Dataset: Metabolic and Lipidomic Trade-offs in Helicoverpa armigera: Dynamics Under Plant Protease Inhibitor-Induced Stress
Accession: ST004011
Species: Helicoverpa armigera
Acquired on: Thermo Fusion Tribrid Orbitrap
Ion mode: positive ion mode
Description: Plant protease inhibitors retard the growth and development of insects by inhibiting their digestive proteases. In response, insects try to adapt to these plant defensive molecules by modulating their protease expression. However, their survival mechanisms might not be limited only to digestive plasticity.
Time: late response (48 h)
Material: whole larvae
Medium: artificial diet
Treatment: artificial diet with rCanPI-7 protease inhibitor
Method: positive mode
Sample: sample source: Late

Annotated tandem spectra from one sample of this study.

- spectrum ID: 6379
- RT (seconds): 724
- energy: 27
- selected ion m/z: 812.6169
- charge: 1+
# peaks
812.6115 / 1.4 (C46H87NO8P+ (precursor))
184.0722 / 100.0 (C5H15NO4P+)
124.9991 / 1.8
86.0960 / 3.1
Interpretation: Lipid PC 38:3 (C46H86NO8P, [M+H]+); chains and positions are not fixed. Confidence 0.96.

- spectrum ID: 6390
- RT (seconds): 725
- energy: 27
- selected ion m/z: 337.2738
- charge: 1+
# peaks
337.2712 / 100.0 (C21H37O3+ (precursor))
263.2352 / 17.0 (C18H31O+ (loss of C3H6O2))
135.1160 / 14.2 (C10H15+)
133.1003 / 18.9 (C10H13+)
123.1160 / 27.1 (C9H15+)
121.1004 / 21.1 (C9H13+)
119.0848 / 14.0 (C9H11+)
109.1006 / 47.1 (C8H13+)
107.0849 / 18.7 (C8H11+)
97.1007 / 25.5 (C7H13+)
95.0850 / 83.2 (C7H11+)
93.0694 / 23.4 (C7H9+)
83.0851 / 31.9 (C6H11+)
81.0695 / 71.1 (C6H9+)
Interpretation: The ion is C21H37O3+. Possibly formed in the source. Confidence 1.00.

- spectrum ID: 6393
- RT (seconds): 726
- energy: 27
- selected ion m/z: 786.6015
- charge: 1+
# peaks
786.5958 / 1.6 (C44H85NO8P+ (precursor))
184.0721 / 100.0 (C5H15NO4P+)
124.9991 / 1.6
86.0960 / 2.8
Interpretation: The ion is C44H85NO8P+. Class: Glycerophospholipids. Confidence 1.00.

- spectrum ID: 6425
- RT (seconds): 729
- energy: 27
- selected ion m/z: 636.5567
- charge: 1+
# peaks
601.5150 / 49.8 (C39H69O4+ (loss of H2O + NH3))
339.2868 / 100.0 (C21H39O3+)
337.2713 / 83.4 (C21H37O3+)
265.2507 / 4.9 (C18H33O+)
263.2350 / 6.5 (C18H31O+)
245.2247 / 4.7 (C18H29+)
149.1315 / 4.1 (C11H17+)
135.1160 / 4.8 (C10H15+)
123.1161 / 3.9
121.1004 / 5.6 (C9H13+)
109.1006 / 6.2 (C8H13+)
97.1007 / 4.0 (C7H13+)
95.0850 / 9.3 (C7H11+)
81.0695 / 6.0 (C6H9+)
Interpretation: Level 3: DG 18:1_18:2 | C39H70O5 | [M+NH4]+.

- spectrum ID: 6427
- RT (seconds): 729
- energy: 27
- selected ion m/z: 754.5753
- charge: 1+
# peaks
695.5134 / 9.7
571.5215 / 14.8
420.3206 / 30.7 (C22H47NO4P+)
418.3051 / 9.9 (C22H45NO4P+)
337.2711 / 33.3 (C21H37O3+)
335.3283 / 6.9 (C23H43O+)
335.2556 / 100.0 (C21H35O3+)
322.3444 / 8.3 (C22H44N+)
135.1160 / 5.1 (C10H15+)
121.1004 / 5.6 (C9H13+)
109.1006 / 6.0 (C8H13+)
95.0850 / 9.6 (C7H11+)
93.0694 / 3.7
81.0695 / 7.3 (C6H9+)
Interpretation: The ion is C43H81NO7P+. Class: Glycerophospholipids. Confidence 0.97.

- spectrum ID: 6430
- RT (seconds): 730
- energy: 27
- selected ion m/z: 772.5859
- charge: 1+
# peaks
631.5616 / 93.7 (C41H75O4+ (loss of C2H8NO4P))
306.2770 / 1.6
263.2351 / 1.9
185.0756 / 2.0
184.0721 / 100.0 (C5H15NO4P+)
124.9990 / 1.6
123.1161 / 2.2
121.1004 / 1.6
109.1006 / 3.2
97.1007 / 2.3
95.0850 / 4.7 (C7H11+)
86.0960 / 3.1
83.0851 / 1.9
81.0695 / 3.8
Interpretation: The ion is C43H83NO8P+. Class: Glycerophospholipids. Confidence 1.00.

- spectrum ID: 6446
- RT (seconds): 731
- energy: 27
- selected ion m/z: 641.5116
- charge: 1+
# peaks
641.5071 / 100.0 (C39H70NaO5+ (precursor))
361.2686 / 1.7
359.2530 / 2.2
357.3532 / 0.9
356.3491 / 0.8
339.2870 / 2.3
337.2715 / 1.7
311.2921 / 0.6 (C20H39O2+)
303.2273 / 1.6
Interpretation: Likely formula C39H70O5 ([M+Na]+, ion C39H70NaO5+). Class: Glycerolipids. Confidence 0.95.

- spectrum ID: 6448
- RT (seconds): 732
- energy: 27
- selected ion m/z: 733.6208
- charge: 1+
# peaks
186.0763 / 3.3
185.0754 / 8.1
184.0722 / 100.0 (C5H15NO4P+)
124.9991 / 1.5
86.0960 / 2.6
Interpretation: Lipid: SM 36:0;O2 (C41H85N2O6P, [M+H]+).

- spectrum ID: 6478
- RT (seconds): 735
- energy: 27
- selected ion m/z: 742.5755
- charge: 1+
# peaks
601.5126 / 2.2
406.3052 / 28.6
337.2712 / 100.0 (C21H37O3+)
321.3128 / 6.7 (C22H41O+)
308.3290 / 7.7 (C21H42N+)
263.2349 / 2.5
135.1160 / 2.9
123.1161 / 2.5
121.1004 / 2.9
109.1006 / 3.9
97.1007 / 2.9
95.0850 / 6.1 (C7H11+)
83.0851 / 2.6
81.0695 / 4.9 (C6H9+)
Interpretation: The ion is C42H81NO7P+. Class: Glycerophospholipids. Confidence 0.99.

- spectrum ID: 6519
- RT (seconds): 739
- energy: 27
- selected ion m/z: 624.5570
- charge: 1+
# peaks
589.5153 / 65.1 (C38H69O4+ (loss of H2O + NH3))
339.2871 / 25.3 (C21H39O3+)
337.2714 / 79.0 (C21H37O3+)
327.2871 / 100.0 (C20H39O3+)
325.2716 / 20.9 (C20H37O3+)
263.2351 / 7.0 (C18H31O+)
245.2247 / 4.2 (C18H29+)
123.1161 / 4.8 (C9H15+)
121.1006 / 3.5
109.1006 / 7.0 (C8H13+)
97.1007 / 5.7 (C7H13+)
95.0851 / 11.7 (C7H11+)
83.0851 / 4.2 (C6H11+)
81.0695 / 6.0 (C6H9+)
Interpretation: Level 3: DG 17:0_18:2 | C38H70O5 | [M+NH4]+.

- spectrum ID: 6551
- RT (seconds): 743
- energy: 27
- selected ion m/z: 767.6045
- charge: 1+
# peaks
767.5992 / 13.8 (C42H85N2NaO6P+ (precursor))
724.5325 / 2.3
708.5253 / 66.8 (C39H76NNaO6P+ (loss of C3H9N))
626.5103 / 2.1
604.5725 / 1.1
584.5336 / 100.0
584.4917 / 1.3
562.5529 / 1.7
544.5416 / 2.3
164.0070 / 3.3
146.9808 / 9.1
120.9652 / 1.7
86.0959 / 9.6 (C5H12N+)
Interpretation: Likely formula C42H85N2O6P ([M+Na]+, ion C42H85N2NaO6P+). Class: Sphingolipids. Confidence 0.99.

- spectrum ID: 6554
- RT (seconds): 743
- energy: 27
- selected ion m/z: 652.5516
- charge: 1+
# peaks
575.4999 / 28.7 (C37H67O4+ (loss of C2H7NO2))
379.2817 / 100.0 (C23H39O4+)
355.2819 / 65.0 (C21H39O4+)
263.2352 / 11.1 (C18H31O+)
245.2247 / 5.3 (C18H29+)
239.2353 / 6.1 (C16H31O+)
163.1471 / 2.4
137.1317 / 2.7
123.1161 / 5.0 (C9H15+)
121.1005 / 2.8
109.1006 / 6.5 (C8H13+)
95.0851 / 8.6 (C7H11+)
83.0851 / 2.7
81.0695 / 6.4 (C6H9+)
Interpretation: Ion formula probably C39H74NO6+.

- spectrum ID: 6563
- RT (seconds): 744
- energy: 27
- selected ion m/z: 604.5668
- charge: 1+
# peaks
586.5517 / 37.2 (C39H72NO2+ (loss of H2O))
370.3653 / 2.5
248.2354 / 3.5
235.2038 / 1.9
234.2199 / 100.0 (C16H28N+)
220.2044 / 46.9 (C15H26N+)
217.1935 / 4.1 (C16H25+)
205.1938 / 1.9
203.1780 / 2.0
191.1779 / 2.1
135.1160 / 1.7
119.0847 / 2.1
105.0693 / 1.7
93.0694 / 1.7
Interpretation: Likely formula C39H73NO3 ([M+H]+, ion C39H74NO3+). Confidence 0.98.

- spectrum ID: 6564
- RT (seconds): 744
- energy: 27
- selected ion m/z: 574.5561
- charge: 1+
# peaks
556.5413 / 4.7 (C38H70NO+ (loss of H2O))
340.3548 / 1.7
252.2302 / 1.3
235.2038 / 1.1
234.2199 / 100.0 (C16H28N+)
220.2044 / 2.0
206.1889 / 2.1
Interpretation: The ion is C38H72NO2+. Confidence 0.99.

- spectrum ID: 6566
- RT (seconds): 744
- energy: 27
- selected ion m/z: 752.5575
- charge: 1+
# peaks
752.5505 / 34.6 (C41H80NNaO7P+ (precursor))
709.5088 / 100.0 (C39H75NaO7P+ (loss of C2H5N))
693.4993 / 6.4
629.5452 / 5.7 (C39H74NaO4+ (loss of C2H6NO3P))
611.5327 / 30.0 (C39H72NaO3+ (loss of C2H8NO4P))
589.5509 / 32.0
569.5054 / 10.4
441.2342 / 16.6 (C21H39NaO6P+)
414.2719 / 6.6
307.2971 / 21.1
164.0072 / 79.9 (C2H8NNaO4P+)
145.9966 / 6.9 (C2H6NNaO3P+)
120.9654 / 39.6
95.0850 / 6.6 (C7H11+)
Interpretation: Lipid PE O-36:2 (C41H80NO7P, [M+Na]+); chains and positions are not fixed. This ion alone may not settle the call. Confidence 0.92.

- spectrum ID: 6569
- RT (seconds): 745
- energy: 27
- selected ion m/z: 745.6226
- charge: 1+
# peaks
604.5350 / 1.3
184.0721 / 100.0 (C5H15NO4P+)
124.9991 / 1.4
86.0960 / 2.7
Interpretation: Likely formula C42H85N2O6P ([M+H]+, ion C42H86N2O6P+). Confidence 1.00.

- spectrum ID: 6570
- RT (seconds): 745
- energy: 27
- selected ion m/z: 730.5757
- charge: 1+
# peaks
589.5518 / 17.9 (C39H73O3+ (loss of C2H8NO4P))
392.2897 / 26.4
339.2869 / 100.0 (C21H39O3+)
307.2974 / 6.1 (C21H39O+)
294.3135 / 6.8 (C20H40N+)
265.2508 / 3.5
184.0721 / 17.2 (C5H15NO4P+)
135.1160 / 4.1 (C10H15+)
121.1005 / 4.1 (C9H13+)
109.1006 / 3.2
97.1007 / 3.3
95.0851 / 4.9 (C7H11+)
85.1007 / 4.2 (C6H13+)
81.0695 / 3.4
Interpretation: The ion is C41H81NO7P+. Class: Glycerophospholipids. Confidence 0.99.

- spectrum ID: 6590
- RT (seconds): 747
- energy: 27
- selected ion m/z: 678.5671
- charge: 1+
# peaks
601.5150 / 28.9 (C39H69O4+ (loss of C2H7NO2))
381.2971 / 64.5 (C23H41O4+)
379.2815 / 100.0 (C23H39O4+)
265.2507 / 8.0 (C18H33O+)
263.2350 / 11.2 (C18H31O+)
245.2247 / 4.9 (C18H29+)
149.1315 / 3.3
135.1160 / 4.6 (C10H15+)
123.1161 / 4.9 (C9H15+)
121.1004 / 5.3 (C9H13+)
109.1006 / 6.6 (C8H13+)
97.1007 / 3.3
95.0850 / 9.7 (C7H11+)
81.0695 / 7.3 (C6H9+)
Interpretation: Likely formula C41H72O6 ([M+NH4]+, ion C41H76NO6+). Class: Glycerolipids. Confidence 1.00.

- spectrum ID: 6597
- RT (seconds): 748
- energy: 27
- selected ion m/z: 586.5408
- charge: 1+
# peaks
551.4996 / 100.0 (C35H67O4+ (loss of H2O + NH3))
341.3025 / 3.4
313.2714 / 84.5 (C19H37O3+)
285.2404 / 3.3
257.2456 / 1.8
239.2352 / 7.9 (C16H31O+)
137.1316 / 1.7
123.1161 / 3.1
109.1006 / 4.3 (C8H13+)
97.1007 / 2.6
95.0850 / 6.0 (C7H11+)
85.1007 / 2.3
83.0851 / 3.1
81.0695 / 2.8
Interpretation: diacylglycerol; DG 16:0_16:0; C35H68O5; [M+NH4]+.

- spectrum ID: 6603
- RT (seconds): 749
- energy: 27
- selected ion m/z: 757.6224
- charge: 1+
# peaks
421.3247 / 4.2
420.3213 / 3.8
338.2751 / 13.3
337.2717 / 14.5
323.3483 / 1.2
322.3450 / 1.1
184.0722 / 100.0 (C5H15NO4P+)
124.9992 / 1.7
95.0851 / 1.3
86.0961 / 2.8
81.0695 / 1.0
Interpretation: sphingomyelin; SM 38:2;O2; C43H85N2O6P; [M+H]+.
